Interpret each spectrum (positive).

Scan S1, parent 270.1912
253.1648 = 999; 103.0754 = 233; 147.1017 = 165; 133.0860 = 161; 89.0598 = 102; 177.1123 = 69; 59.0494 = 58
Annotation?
Best structure, with high confidence: 2,5,8,11,14-Pentaoxahexadecan-16-ol, COCCOCCOCCOCCOCCO (C11H24O6, [M+NH4]+). Estimated probability 0.94. RT = 1.1 min.
Candidates for C11H24O6 [M+NH4]+, with the chance of each: 2,5,8,11,14-Pentaoxahexadecan-16-ol, COCCOCCOCCOCCOCCO (94%); something else (6%)
Peak formulas, by exact mass: m/z 253.1648 C11H25O6+ (NH3 lost); m/z 177.1123 C8H17O4+ (C3H11NO2 lost); m/z 147.1017 C7H15O3+ (*CCOCCOCCOC); m/z 133.0860 C6H13O3+ (C5H15NO3 lost); m/z 103.0754 C5H11O2+ (*CCOCCOC); m/z 89.0598 C4H9O2+ (C7H19NO4 lost); m/z 59.0494 C3H7O+

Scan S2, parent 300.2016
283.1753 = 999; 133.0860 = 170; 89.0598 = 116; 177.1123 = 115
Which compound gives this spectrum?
Best structure, with high confidence: Hexaethylene glycol, OCCOCCOCCOCCOCCOCCO (C12H26O7, [M+NH4]+). Estimated probability 0.96. RT = 1.1 min.
Candidates for C12H26O7 [M+NH4]+, with the chance of each: Hexaethylene glycol, OCCOCCOCCOCCOCCOCCO (96%); something else (4%)
Peak formulas, by exact mass: m/z 283.1753 C12H27O7+ (NH3 lost); m/z 133.0860 C6H13O3+ (*CCOCCOCCO); m/z 89.0598 C4H9O2+ (*CCOCCO)

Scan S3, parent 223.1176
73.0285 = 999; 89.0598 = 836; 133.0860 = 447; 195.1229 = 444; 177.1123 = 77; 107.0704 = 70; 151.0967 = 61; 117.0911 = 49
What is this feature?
Ion formula C9H19O6+; adduct and structure open. Estimated probability 1.00. RT = 1.1 min.
Peak formulas, by exact mass: m/z 195.1229 C8H19O5+ (CO lost); m/z 177.1123 C8H17O4+ (CH2O2 lost); m/z 151.0967 C6H15O4+ (C3H4O2 lost); m/z 133.0860 C6H13O3+ (C3H6O3 lost); m/z 117.0911 C6H13O2+ (C3H6O4 lost); m/z 107.0704 C4H11O3+ (C5H8O3 lost); m/z 89.0598 C4H9O2+ (C5H10O4 lost); m/z 73.0285 C3H5O2+ (C6H14O4 lost)

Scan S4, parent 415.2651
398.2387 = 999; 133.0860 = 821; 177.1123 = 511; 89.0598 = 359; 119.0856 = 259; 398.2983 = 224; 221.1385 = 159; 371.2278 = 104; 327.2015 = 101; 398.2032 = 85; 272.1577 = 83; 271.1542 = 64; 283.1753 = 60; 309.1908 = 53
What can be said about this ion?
Ion formula C17H39N2O9+; adduct and structure open. This ion alone may not settle the call. Estimated probability 0.93. RT = 1.1 min.
Peak formulas, by exact mass: m/z 398.2387 C17H36NO9+ (NH3 lost); m/z 371.2278 C16H35O9+ (CH4N2 lost); m/z 327.2015 C14H31O8+ (C3H8N2O lost); m/z 309.1908 C14H29O7+ (C3H10N2O2 lost); m/z 283.1753 C12H27O7+ (C5H12N2O2 lost); m/z 271.1542 C14H23O5+ (C3H16N2O4 lost); m/z 221.1385 C10H21O5+ (C7H18N2O4 lost); m/z 177.1123 C8H17O4+; m/z 133.0860 C6H13O3+; m/z 119.0856 C9H11+; m/z 89.0598 C4H9O2+

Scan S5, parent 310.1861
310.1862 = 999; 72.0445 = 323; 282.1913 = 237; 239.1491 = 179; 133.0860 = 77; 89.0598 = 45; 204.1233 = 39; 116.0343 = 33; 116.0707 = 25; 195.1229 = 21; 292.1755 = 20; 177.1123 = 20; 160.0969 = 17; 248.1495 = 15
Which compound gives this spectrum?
Ion formula C13H28NO7+; adduct and structure open. Estimated probability 0.96. RT = 1.1 min.
Peak formulas, by exact mass: m/z 310.1862 C13H28NO7+ precursor; m/z 292.1755 C13H26NO6+ (H2O lost); m/z 282.1913 C12H28NO6+ (CO lost); m/z 248.1495 C11H22NO5+ (C2H6O2 lost); m/z 239.1491 C10H23O6+ (C3H5NO lost); m/z 204.1233 C9H18NO4+ (C4H10O3 lost); m/z 195.1229 C8H19O5+ (C5H9NO2 lost); m/z 177.1123 C8H17O4+ (C5H11NO3 lost); m/z 160.0969 C7H14NO3+ (C6H14O4 lost); m/z 133.0860 C6H13O3+ (C7H15NO4 lost); m/z 116.0707 C5H10NO2+ (C8H18O5 lost); m/z 116.0343 C4H6NO3+ (C9H22O4 lost); m/z 89.0598 C4H9O2+; m/z 72.0445 C3H6NO+

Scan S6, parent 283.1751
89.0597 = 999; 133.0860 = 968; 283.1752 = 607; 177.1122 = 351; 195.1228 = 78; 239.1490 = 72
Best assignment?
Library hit: Hexaethylene glycol; C12H26O7; [M+H]+; OCCOCCOCCOCCOCCOCCO. May be an in-source fragment of S2. RT = 1.1 min.
Peak formulas, by exact mass: m/z 283.1752 C12H27O7+ precursor; m/z 239.1490 C10H23O6+ (C2H4O lost); m/z 195.1228 C8H19O5+ (*OCCOCCOCCOCCO); m/z 177.1122 C8H17O4+ (*CCOCCOCCOCCO); m/z 133.0860 C6H13O3+ (*CCOCCOCCO); m/z 89.0597 C4H9O2+ (*CCOCCO)

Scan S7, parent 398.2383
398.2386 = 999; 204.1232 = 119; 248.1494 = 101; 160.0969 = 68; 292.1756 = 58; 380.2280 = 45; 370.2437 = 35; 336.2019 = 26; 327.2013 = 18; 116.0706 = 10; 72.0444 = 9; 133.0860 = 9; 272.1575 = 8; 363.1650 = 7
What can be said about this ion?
Ion formula C17H36NO9+; adduct and structure open. Estimated probability 0.95. RT = 1.1 min.
Peak formulas, by exact mass: m/z 398.2386 C17H36NO9+ precursor; m/z 380.2280 C17H34NO8+ (H2O lost); m/z 370.2437 C16H36NO8+ (CO lost); m/z 336.2019 C15H30NO7+ (C2H6O2 lost); m/z 327.2013 C14H31O8+ (C3H5NO lost); m/z 292.1756 C13H26NO6+ (C4H10O3 lost); m/z 248.1494 C11H22NO5+ (C6H14O4 lost); m/z 204.1232 C9H18NO4+ (C8H18O5 lost); m/z 160.0969 C7H14NO3+; m/z 133.0860 C6H13O3+; m/z 116.0706 C5H10NO2+; m/z 72.0444 C3H6NO+

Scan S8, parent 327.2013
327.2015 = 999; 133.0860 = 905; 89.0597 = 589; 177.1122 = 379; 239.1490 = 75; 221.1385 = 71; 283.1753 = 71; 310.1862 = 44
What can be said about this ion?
Ion formula C14H31O8+; adduct and structure open. Estimated probability 1.00. RT = 1.1 min.
Peak formulas, by exact mass: m/z 327.2015 C14H31O8+ precursor; m/z 283.1753 C12H27O7+ (C2H4O lost); m/z 239.1490 C10H23O6+ (C4H8O2 lost); m/z 221.1385 C10H21O5+ (C4H10O3 lost); m/z 177.1122 C8H17O4+ (C6H14O4 lost); m/z 133.0860 C6H13O3+ (C8H18O5 lost); m/z 89.0597 C4H9O2+

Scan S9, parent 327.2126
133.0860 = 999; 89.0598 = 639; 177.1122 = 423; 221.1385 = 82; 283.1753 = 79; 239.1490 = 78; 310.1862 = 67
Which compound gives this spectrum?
Ion formula C13H31N2O7+; adduct and structure open. This ion alone may not settle the call. Estimated probability 0.91. RT = 1.1 min.
Peak formulas, by exact mass: m/z 310.1862 C13H28NO7+ (NH3 lost); m/z 283.1753 C12H27O7+ (CH4N2 lost); m/z 239.1490 C10H23O6+ (C3H8N2O lost); m/z 221.1385 C10H21O5+ (C3H10N2O2 lost); m/z 177.1122 C8H17O4+ (C5H14N2O3 lost); m/z 133.0860 C6H13O3+ (C7H18N2O4 lost); m/z 89.0598 C4H9O2+

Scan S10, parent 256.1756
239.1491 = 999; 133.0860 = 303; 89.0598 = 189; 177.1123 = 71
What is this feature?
Best structure, with high confidence: pentaethylene glycol, OCCOCCOCCOCCOCCO (C10H22O6, [M+NH4]+). Estimated probability 0.90. RT = 1.1 min.
Candidates for C10H22O6 [M+NH4]+, with the chance of each: pentaethylene glycol, OCCOCCOCCOCCOCCO (90%); something else (10%)
Peak formulas, by exact mass: m/z 239.1491 C10H23O6+ (NH3 lost); m/z 177.1123 C8H17O4+ (*CCOCCOCCOCCO); m/z 133.0860 C6H13O3+ (*CCOCCOCCO); m/z 89.0598 C4H9O2+ (*CCOCCO)

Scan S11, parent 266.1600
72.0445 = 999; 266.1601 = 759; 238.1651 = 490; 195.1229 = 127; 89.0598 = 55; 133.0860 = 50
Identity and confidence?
C11H24NO6+; most likely C11H23NO6 as [M+H]+. No structure assigned. Estimated probability 1.00. RT = 1.1 min.
Candidates for C11H23NO6 [M+H]+, with the chance of each: O=CNCCOCCOCCOCCOCCO (in silico) (19%); something else (81%)
Peak formulas, by exact mass: m/z 266.1601 C11H24NO6+ precursor; m/z 238.1651 C10H24NO5+ (CO lost); m/z 195.1229 C8H19O5+ (C3H5NO lost); m/z 133.0860 C6H13O3+ (C5H11NO3 lost); m/z 89.0598 C4H9O2+ (C7H15NO4 lost); m/z 72.0445 C3H6NO+ (C8H18O5 lost)

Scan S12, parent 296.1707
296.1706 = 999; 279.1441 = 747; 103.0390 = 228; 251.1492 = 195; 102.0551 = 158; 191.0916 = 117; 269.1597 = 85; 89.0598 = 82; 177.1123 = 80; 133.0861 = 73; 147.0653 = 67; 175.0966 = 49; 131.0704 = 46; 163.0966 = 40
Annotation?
Ion formula C12H26NO7+; adduct and structure open. Estimated probability 0.98. RT = 1.1 min.
Peak formulas, by exact mass: m/z 296.1706 C12H26NO7+ precursor; m/z 279.1441 C12H23O7+ (NH3 lost); m/z 269.1597 C11H25O7+ (HCN lost); m/z 251.1492 C11H23O6+ (CH3NO lost); m/z 191.0916 C8H15O5+ (C4H11NO2 lost); m/z 177.1123 C8H17O4+ (C4H9NO3 lost); m/z 175.0966 C8H15O4+ (C4H11NO3 lost); m/z 163.0966 C7H15O4+ (C5H11NO3 lost); m/z 147.0653 C6H11O4+ (C6H15NO3 lost); m/z 133.0861 C6H13O3+ (C6H13NO4 lost); m/z 131.0704 C6H11O3+ (C6H15NO4 lost); m/z 103.0390 C4H7O3+ (C8H19NO4 lost); m/z 89.0598 C4H9O2+

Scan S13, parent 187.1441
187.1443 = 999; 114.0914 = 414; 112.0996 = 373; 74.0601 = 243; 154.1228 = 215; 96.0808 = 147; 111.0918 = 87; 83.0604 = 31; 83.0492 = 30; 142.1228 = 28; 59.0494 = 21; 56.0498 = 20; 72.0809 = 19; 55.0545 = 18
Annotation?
C9H19N2O2+; most likely C9H18N2O2 as [M+H]+. No structure assigned. Estimated probability 0.89. RT = 1.1 min.
Candidates for C9H18N2O2 [M+H]+, with the chance of each: CC1(C)CC(=NO)CC(C)(C)N1O (25%); 5-ethyl-3-hydroxy-2,2,4,4-tetramethyl-1-oxidoimidazol-1-ium, CCC1=[N+]([O-])C(C)(C)N(O)C1(C)C (11%); 3-hydroxy-2,2,4,4,6-pentamethyl-1-oxido-5H-pyrimidin-1-ium, CC1=[N+]([O-])C(C)(C)N(O)C(C)(C)C1 (7%); CC1=[N+]([O-])C(C)C(C)N(O)C1(C)C (5%); something else (52%)
Peak formulas, by exact mass: m/z 187.1443 C9H19N2O2+ precursor; m/z 142.1228 C8H16NO+ (CH3NO lost); m/z 114.0914 C6H12NO+ (C3H7NO lost); m/z 111.0918 C6H11N2+ (C3H8O2 lost); m/z 96.0808 C6H10N+ (C3H9NO2 lost); m/z 83.0604 C4H7N2+ (C5H12O2 lost); m/z 83.0492 C5H7O+ (C4H12N2O lost); m/z 74.0601 C3H8NO+ (C6H11NO lost); m/z 72.0809 C4H10N+ (C5H9NO2 lost); m/z 59.0494 C3H7O+ (C6H12N2O lost); m/z 56.0498 C3H6N+ (C6H13NO2 lost); m/z 55.0545 C4H7+ (C5H12N2O2 lost)

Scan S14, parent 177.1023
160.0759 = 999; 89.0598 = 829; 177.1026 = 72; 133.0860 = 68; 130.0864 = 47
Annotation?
Ion formula C10H13N2O+; adduct and structure open. Possibly formed in the source. Estimated probability 1.00. RT = 1.1 min.
Peak formulas, by exact mass: m/z 177.1026 C10H13N2O+ precursor; m/z 160.0759 C10H10NO+ (NH3 lost)

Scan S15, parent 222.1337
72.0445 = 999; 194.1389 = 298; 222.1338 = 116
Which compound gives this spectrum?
Ion formula C9H20NO5+; adduct and structure open. Class: Carboxylic acids and derivatives. Estimated probability 1.00. RT = 1.1 min.
Peak formulas, by exact mass: m/z 222.1338 C9H20NO5+ precursor; m/z 194.1389 C8H20NO4+ (CO lost); m/z 72.0445 C3H6NO+ (C6H14O4 lost)

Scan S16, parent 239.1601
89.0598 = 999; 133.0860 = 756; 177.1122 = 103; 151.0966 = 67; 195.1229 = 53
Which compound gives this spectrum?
Ion formula C9H23N2O5+; adduct and structure open. This ion alone may not settle the call. Estimated probability 0.95. RT = 1.2 min.
Peak formulas, by exact mass: m/z 195.1229 C8H19O5+ (CH4N2 lost); m/z 177.1122 C8H17O4+ (CH6N2O lost); m/z 151.0966 C6H15O4+ (C3H8N2O lost); m/z 133.0860 C6H13O3+ (C3H10N2O2 lost); m/z 89.0598 C4H9O2+ (C5H14N2O3 lost)

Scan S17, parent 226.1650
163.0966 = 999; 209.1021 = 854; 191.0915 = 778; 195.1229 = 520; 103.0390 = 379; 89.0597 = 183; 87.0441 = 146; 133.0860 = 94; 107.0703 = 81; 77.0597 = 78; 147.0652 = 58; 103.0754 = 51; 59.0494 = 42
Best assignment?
C9H24NO5+; most likely C9H20O5 as [M+NH4]+. No structure assigned. Estimated probability 0.95. RT = 1.2 min.
Candidates for C9H20O5 [M+NH4]+, with the chance of each: COCCOCCOCCOCCO (27%); 1,1-dimethoxy-2-[2-(2-methoxyethoxy)ethoxy]ethane, COCCOCCOCC(OC)OC (14%); 3-[2-[2-(2-hydroxyethoxy)ethoxy]ethoxy]propan-1-ol, OCCCOCCOCCOCCO (in silico) (3%); something else (56%)
Peak formulas, by exact mass: m/z 195.1229 C8H19O5+ (CH5N lost); m/z 163.0966 C7H15O4+ (C2H9NO lost); m/z 133.0860 C6H13O3+ (C3H11NO2 lost); m/z 107.0703 C4H11O3+ (C5H13NO2 lost); m/z 103.0754 C5H11O2+ (C4H13NO3 lost); m/z 103.0390 C4H7O3+ (C5H17NO2 lost); m/z 89.0597 C4H9O2+ (C5H15NO3 lost); m/z 87.0441 C4H7O2+ (C5H17NO3 lost); m/z 77.0597 C3H9O2+ (C6H15NO3 lost); m/z 59.0494 C3H7O+ (C6H17NO4 lost)

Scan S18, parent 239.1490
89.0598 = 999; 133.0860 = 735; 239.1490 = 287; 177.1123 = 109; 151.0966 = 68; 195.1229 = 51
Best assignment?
Ion formula C10H23O6+; adduct and structure open. Estimated probability 1.00. RT = 1.2 min.
Peak formulas, by exact mass: m/z 239.1490 C10H23O6+ precursor; m/z 195.1229 C8H19O5+ (C2H4O lost); m/z 177.1123 C8H17O4+ (C2H6O2 lost); m/z 151.0966 C6H15O4+ (C4H8O2 lost); m/z 133.0860 C6H13O3+ (C4H10O3 lost); m/z 89.0598 C4H9O2+ (C6H14O4 lost)

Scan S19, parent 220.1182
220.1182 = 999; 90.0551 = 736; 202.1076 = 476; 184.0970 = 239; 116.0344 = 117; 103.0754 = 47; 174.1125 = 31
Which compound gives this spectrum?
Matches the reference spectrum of pantothenic acid. Formula C9H17NO5, ion [M+H]+, structure CC(C)(CO)C(O)C(=O)NCCC(=O)O. RT = 1.4 min.
Peak formulas, by exact mass: m/z 220.1182 C9H18NO5+ precursor; m/z 202.1076 C9H16NO4+ (H2O lost); m/z 184.0970 C9H14NO3+ (2 H2O lost); m/z 174.1125 C8H16NO3+ (CH2O2 lost); m/z 116.0344 C4H6NO3+ (*C(=O)NCCC(=O)O); m/z 103.0754 C5H11O2+ (*C(O)C(C)(C)CO); m/z 90.0551 C3H8NO2+ (C6H10O3 lost)

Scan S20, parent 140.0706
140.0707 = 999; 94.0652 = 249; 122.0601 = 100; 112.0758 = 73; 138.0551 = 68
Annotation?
Ion formula C7H10NO2+; adduct and structure open. Estimated probability 1.00. RT = 1.5 min.
Peak formulas, by exact mass: m/z 140.0707 C7H10NO2+ precursor; m/z 122.0601 C7H8NO+ (H2O lost); m/z 112.0758 C6H10NO+ (CO lost); m/z 94.0652 C6H8N+ (CH2O2 lost)

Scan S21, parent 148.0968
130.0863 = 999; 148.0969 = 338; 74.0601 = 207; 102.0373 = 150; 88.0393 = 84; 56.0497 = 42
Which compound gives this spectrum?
Ion formula C6H14NO3+; adduct and structure open. Estimated probability 1.00. RT = 1.5 min.
Peak formulas, by exact mass: m/z 148.0969 C6H14NO3+ precursor; m/z 130.0863 C6H12NO2+ (H2O lost); m/z 88.0393 C3H6NO2+ (C3H8O lost); m/z 74.0601 C3H8NO+ (C3H6O2 lost); m/z 56.0497 C3H6N+ (C3H8O3 lost)

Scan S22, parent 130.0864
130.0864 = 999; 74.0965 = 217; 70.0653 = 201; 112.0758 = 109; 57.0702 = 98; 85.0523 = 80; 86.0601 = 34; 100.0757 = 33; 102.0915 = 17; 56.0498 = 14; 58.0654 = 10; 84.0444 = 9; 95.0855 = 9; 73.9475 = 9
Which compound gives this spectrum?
Ion formula C6H12NO2+; adduct and structure open. Estimated probability 0.99. RT = 1.5 min.
Peak formulas, by exact mass: m/z 130.0864 C6H12NO2+ precursor; m/z 112.0758 C6H10NO+ (H2O lost); m/z 102.0915 C5H12NO+ (CO lost); m/z 100.0757 C5H10NO+ (CH2O lost); m/z 86.0601 C4H8NO+ (C2H4O lost); m/z 84.0444 C4H6NO+ (C2H6O lost); m/z 74.0965 C4H12N+ (C2O2 lost); m/z 70.0653 C4H8N+ (C2H4O2 lost); m/z 58.0654 C3H8N+ (C3H4O2 lost); m/z 57.0702 C4H9+ (C2H3NO2 lost); m/z 56.0498 C3H6N+ (C3H6O2 lost)

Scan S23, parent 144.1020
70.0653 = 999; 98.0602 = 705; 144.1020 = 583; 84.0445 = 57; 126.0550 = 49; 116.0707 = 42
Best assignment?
Ion formula C7H14NO2+; adduct and structure open. Estimated probability 1.00. RT = 1.5 min.
Peak formulas, by exact mass: m/z 144.1020 C7H14NO2+ precursor; m/z 116.0707 C5H10NO2+ (C2H4 lost); m/z 98.0602 C5H8NO+ (C2H6O lost); m/z 84.0445 C4H6NO+ (C3H8O lost); m/z 70.0653 C4H8N+ (C3H6O2 lost)

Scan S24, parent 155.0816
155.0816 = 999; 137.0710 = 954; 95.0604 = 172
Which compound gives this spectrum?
C7H11N2O2+; most likely C7H10N2O2 as [M+H]+. No structure assigned. Estimated probability 0.96. RT = 1.6 min.
Peak formulas, by exact mass: m/z 155.0816 C7H11N2O2+ precursor; m/z 137.0710 C7H9N2O+ (H2O lost); m/z 95.0604 C5H7N2+ (C2H4O2 lost)

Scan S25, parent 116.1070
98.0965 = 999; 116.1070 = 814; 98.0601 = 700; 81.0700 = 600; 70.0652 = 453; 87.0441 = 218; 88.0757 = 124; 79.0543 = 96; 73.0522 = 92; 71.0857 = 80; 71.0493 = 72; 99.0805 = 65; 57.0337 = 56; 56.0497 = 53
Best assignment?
Ion formula C6H14NO+; adduct and structure open. Estimated probability 1.00. RT = 1.7 min.
Peak formulas, by exact mass: m/z 116.1070 C6H14NO+ precursor; m/z 99.0805 C6H11O+ (NH3 lost); m/z 98.0965 C6H12N+ (H2O lost); m/z 88.0757 C4H10NO+ (C2H4 lost); m/z 81.0700 C6H9+ (H2O + NH3 lost); m/z 71.0857 C5H11+ (CH3NO lost); m/z 71.0493 C4H7O+ (C2H7N lost); m/z 70.0652 C4H8N+ (C2H6O lost); m/z 57.0337 C3H5O+ (C3H9N lost); m/z 56.0497 C3H6N+ (C3H8O lost)

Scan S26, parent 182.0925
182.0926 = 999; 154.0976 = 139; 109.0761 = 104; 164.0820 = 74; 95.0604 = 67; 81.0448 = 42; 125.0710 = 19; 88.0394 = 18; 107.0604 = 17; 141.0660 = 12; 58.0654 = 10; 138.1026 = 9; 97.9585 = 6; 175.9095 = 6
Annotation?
C8H12N3O2+; most likely C8H11N3O2 as [M+H]+. No structure assigned. Estimated probability 0.99. RT = 1.8 min.
Peak formulas, by exact mass: m/z 182.0926 C8H12N3O2+ precursor; m/z 164.0820 C8H10N3O+ (H2O lost); m/z 154.0976 C7H12N3O+ (CO lost); m/z 141.0660 C6H9N2O2+ (C2H3N lost); m/z 138.1026 C7H12N3+ (CO2 lost); m/z 125.0710 C6H9N2O+ (C2H3NO lost); m/z 109.0761 C6H9N2+ (C2H3NO2 lost); m/z 107.0604 C6H7N2+ (C2H5NO2 lost); m/z 95.0604 C5H7N2+ (C3H5NO2 lost); m/z 88.0394 C3H6NO2+ (C5H6N2 lost); m/z 81.0448 C4H5N2+ (C4H7NO2 lost); m/z 58.0654 C3H8N+ (C5H4N2O2 lost)

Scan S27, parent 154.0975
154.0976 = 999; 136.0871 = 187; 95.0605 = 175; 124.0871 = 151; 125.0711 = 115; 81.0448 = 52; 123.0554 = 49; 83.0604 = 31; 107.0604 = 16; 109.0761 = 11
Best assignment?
Ion formula C7H12N3O+; adduct and structure open. Estimated probability 1.00. RT = 1.9 min.
Peak formulas, by exact mass: m/z 154.0976 C7H12N3O+ precursor; m/z 136.0871 C7H10N3+ (H2O lost); m/z 125.0711 C6H9N2O+ (CH3N lost); m/z 124.0871 C6H10N3+ (CH2O lost); m/z 123.0554 C6H7N2O+ (CH5N lost); m/z 109.0761 C6H9N2+ (CH3NO lost); m/z 107.0604 C6H7N2+ (CH5NO lost); m/z 95.0605 C5H7N2+ (C2H5NO lost); m/z 83.0604 C4H7N2+ (C3H5NO lost); m/z 81.0448 C4H5N2+ (C3H7NO lost)

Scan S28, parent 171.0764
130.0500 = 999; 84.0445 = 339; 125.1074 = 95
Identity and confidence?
Ion formula C7H11N2O3+; adduct and structure open. Estimated probability 1.00. RT = 1.9 min.
Peak formulas, by exact mass: m/z 130.0500 C5H8NO3+ (C2H3N lost); m/z 84.0445 C4H6NO+ (C3H5NO2 lost)

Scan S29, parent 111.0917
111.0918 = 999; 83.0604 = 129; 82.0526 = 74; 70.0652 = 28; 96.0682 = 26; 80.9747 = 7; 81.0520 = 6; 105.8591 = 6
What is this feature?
Ion formula C6H11N2+; adduct and structure open. Estimated probability 1.00. RT = 1.9 min.
Peak formulas, by exact mass: m/z 111.0918 C6H11N2+ precursor; m/z 83.0604 C4H7N2+ (C2H4 lost); m/z 70.0652 C4H8N+ (C2H3N lost)

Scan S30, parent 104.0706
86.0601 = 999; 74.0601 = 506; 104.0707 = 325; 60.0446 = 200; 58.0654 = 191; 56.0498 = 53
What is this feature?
C4H10NO2+; most likely C4H9NO2 as [M+H]+. No structure assigned. Estimated probability 0.95. RT = 1.9 min.
Candidates for C4H9NO2 [M+H]+, with the chance of each: [3-(hydroxymethyl)aziridin-2-yl]methanol, OCC1NC1CO (6%); 2-(2-hydroxyethylamino)acetaldehyde, O=CCNCCO (5%); something else (89%)
Peak formulas, by exact mass: m/z 104.0707 C4H10NO2+ precursor; m/z 86.0601 C4H8NO+ (H2O lost); m/z 74.0601 C3H8NO+ (CH2O lost); m/z 60.0446 C2H6NO+ (C2H4O lost); m/z 58.0654 C3H8N+ (CH2O2 lost); m/z 56.0498 C3H6N+ (CH4O2 lost)

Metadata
Sample origin: Komagataella phaffii
Acquired on: Q Exactive HF
Method: ZIC-pHILIC positive DDA, NCE 10
Project: Komagataella phaffii metabolites Zic-pHILIC
Accession: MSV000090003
